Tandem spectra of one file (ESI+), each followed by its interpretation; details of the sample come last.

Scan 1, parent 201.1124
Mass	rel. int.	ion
56.966	4
67.055	11	C5H7+ loss of C5H10O4
69.071	4
81.070	5	C6H9+ loss of C4H8O4
83.086	5	C6H11+ loss of C4H6O4
84.082	3
86.097	6
93.071	3
95.086	6	C7H11+ loss of C3H6O4
107.087	3
109.029	5	C6H5O2+ loss of C4H12O2
109.101	100	C8H13+ loss of C2H4O4
110.106	11
119.087	3
127.112	15	C8H15O+ loss of C2H2O3
137.062	4
137.096	9	C9H13O+ loss of CH2O2 + H2O
155.107	8	C9H15O2+ loss of CH2O2
165.093	3
173.120	7
173.132	3
174.092	7
Result: Composition C10H17O4+; not identified further. May be an in-source fragment. (p = 1.00). Elutes at 150 s.

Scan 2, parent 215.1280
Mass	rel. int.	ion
60.045	9
67.055	12	C5H7+ loss of C6H12O4
71.013	9	C3H3O2+ loss of C8H16O2
71.086	12	C5H11+ loss of C6H8O4
81.070	11	C6H9+ loss of C5H10O4
85.040	16
87.055	15
91.054	20	C7H7+ loss of C4H12O4
99.081	12	C6H11O+ loss of C5H8O3
105.071	12
107.086	19	C8H11+ loss of C3H8O4
109.101	31	C8H13+ loss of C3H6O4
114.129	10
133.101	100	C10H13+ loss of CH6O4
134.107	11
142.123	23
151.112	58	C10H15O+ loss of CH2O2 + H2O
157.124	9
161.098	18
179.110	17
197.121	12
215.128	76	C11H19O4+ precursor
Result: Likely formula C11H18O4 ([M+H]+, ion C11H19O4+). (p = 0.98). Elutes at 153 s.

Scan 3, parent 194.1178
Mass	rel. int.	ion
58.066	14	C3H8N+ loss of C8H8O2
67.055	7	C5H7+ loss of C6H9NO2
79.054	8	C6H7+ loss of C5H9NO2
81.070	14	C6H9+ loss of C5H7NO2
93.070	19	C7H9+ loss of C4H7NO2
107.049	14	C7H7O+ loss of C4H9NO
107.087	11	C8H11+ loss of C3H5NO2
121.103	12
124.112	9	C8H14N+ loss of C3H2O2
131.086	11	C10H11+ loss of CH5NO2
133.102	8	C10H13+ loss of CH3NO2
135.044	53	C8H7O2+ loss of C3H9N
135.081	9	C9H11O+ loss of C2H5NO
135.117	7	C10H15+ loss of CHNO2
138.128	15	C9H16N+ loss of C2O2
139.052	9
149.060	7	C9H9O2+ loss of C2H7N
149.096	21	C10H13O+ loss of CH3NO
151.039	9
153.055	14
177.055	12
194.118	100	C11H16NO2+ precursor
Result: Composition C11H16NO2+; not identified further. (p = 0.99). Elutes at 155 s.

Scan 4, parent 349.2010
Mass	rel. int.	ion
81.070	19	C6H9+
86.097	23
95.086	8	C7H11+
105.070	9	C8H9+
107.086	11	C8H11+
109.101	9	C8H13+
119.086	9	C9H11+
123.117	100	C9H15+
124.120	8
126.022	14
131.086	8	C10H11+
145.101	8	C11H13+
151.112	17	C10H15O+ loss of C10H14O4
187.133	17	C10H19O3+ loss of C10H10O2
225.147	27	C13H21O3+ loss of C7H8O2
239.180	7	C18H23+ loss of C2H6O5
267.174	17	C19H23O+ loss of CH6O4
269.189	10	C19H25O+ loss of CH4O4
285.185	14	C19H25O2+ loss of CH2O2 + H2O
313.179	15	C20H25O3+ loss of 2 H2O
331.190	20	C20H27O4+ loss of H2O
349.200	16	C20H29O5+ precursor
Result: The ion is best explained as C20H29O5+. Elutes at 162 s.

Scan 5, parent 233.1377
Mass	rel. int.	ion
67.055	9	C5H7+ loss of C6H14O5
81.070	9	C6H9+ loss of C5H12O5
91.054	18	C7H7+ loss of C4H14O5
93.070	8	C7H9+ loss of C4H12O5
105.070	13	C8H9+ loss of C3H12O5
107.086	18	C8H11+ loss of C3H10O5
109.101	29	C8H13+ loss of C3H8O5
123.117	7	C9H15+ loss of C2H6O5
133.101	100	C10H13+ loss of CH8O5
134.105	13
145.101	7
151.112	65	C10H15O+ loss of CH6O4
152.115	10
161.096	21	C11H13O+ loss of H8O4
169.122	14	C10H17O2+ loss of CH2O2 + H2O
175.078	10
179.107	26	C11H15O2+ loss of 3 H2O
187.148	13
197.118	10	C11H17O3+ loss of 2 H2O
201.115	15
215.131	40
216.138	26
Result: Likely formula C11H20O5 ([M+H]+, ion C11H21O5+). (p = 0.97). Elutes at 166 s.
Possible structures for C11H20O5 [M+H]+ (probability): 3-hydroxyundecanedioic acid, O=C(O)CCCCCCCC(O)CC(=O)O 45%; none of these 55%

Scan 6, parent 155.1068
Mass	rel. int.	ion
57.034	3
67.055	16	C5H7+ loss of C4H8O2
72.937	3
81.070	5	C6H9+ loss of C3H6O2
98.984	2
109.101	100	C8H13+ loss of CH2O2
110.071	3
110.105	12
113.964	7
131.975	4
137.096	2
155.107	4	C9H15O2+ precursor
Result: Likely formula C9H14O2 ([M+H]+, ion C9H15O2+). (p = 0.91). Elutes at 167 s.

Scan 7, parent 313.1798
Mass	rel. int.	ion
81.070	7	C6H9+
86.097	8
95.086	14	C7H11+
123.044	14	C7H7O2+ loss of C13H18O
131.086	7	C10H11+ loss of C10H14O3
133.101	8	C10H13+ loss of C10H12O3
143.086	15	C11H11+ loss of C9H14O3
145.101	14	C11H13+ loss of C9H12O3
147.081	9	C10H11O+ loss of C10H14O2
161.096	12	C11H13O+ loss of C9H12O2
173.096	61	C12H13O+ loss of C8H12O2
174.100	8
187.112	13	C13H15O+ loss of C7H10O2
197.096	12	C14H13O+ loss of C6H12O2
199.112	8	C14H15O+ loss of C6H10O2
209.133	9	C16H17+ loss of C4H8O3
211.112	22	C15H15O+ loss of C5H10O2
249.164	10	C19H21+ loss of CH2O2 + H2O
267.174	100	C19H23O+ loss of CH2O2
268.177	26
269.189	11	C19H25O+ loss of CO2
313.181	14	C20H25O3+ precursor
Result: Composition C20H25O3+; not identified further. (p = 1.00). Elutes at 168 s.

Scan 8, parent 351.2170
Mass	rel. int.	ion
81.070	37	C6H9+
86.096	16
91.054	45	C7H7+
95.086	20	C7H11+
107.086	23	C8H11+
133.101	23	C10H13+
147.119	17
159.117	20	C12H15+ loss of C8H16O5
215.179	29	C16H23+ loss of C4H8O5
227.179	15	C17H23+ loss of C3H8O5
233.121	18
251.179	28	C19H23+ loss of CH8O5
258.207	15
269.190	57	C19H25O+ loss of CH6O4
287.200	32	C19H27O2+ loss of CH2O2 + H2O
297.184	56	C20H25O2+ loss of 3 H2O
298.187	15
303.195	22	C19H27O3+ loss of CH4O2
305.211	26	C19H29O3+ loss of CH2O2
315.195	100	C20H27O3+ loss of 2 H2O
316.198	30
333.205	33	C20H29O4+ loss of H2O
Result: Level 4: C20H31O5+. Elutes at 172 s.

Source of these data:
Source: Mus musculus
MS platform: Q-Exactive
Preparation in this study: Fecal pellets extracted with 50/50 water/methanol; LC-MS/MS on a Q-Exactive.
This injection: time: collection 3; dose: 4 weeks; medium: high-fat diet; extract: 50/50 water/methanol; setting: On counter; cage: 12; material: feces; treatment: room air control; genotype: LDLR knockout; latitude and longitude as deposited: 32.84 N, 117.26 W
Data set: Mouse Fecal Metabolites
Keywords: Mouse, Fecal, Feces
Accession: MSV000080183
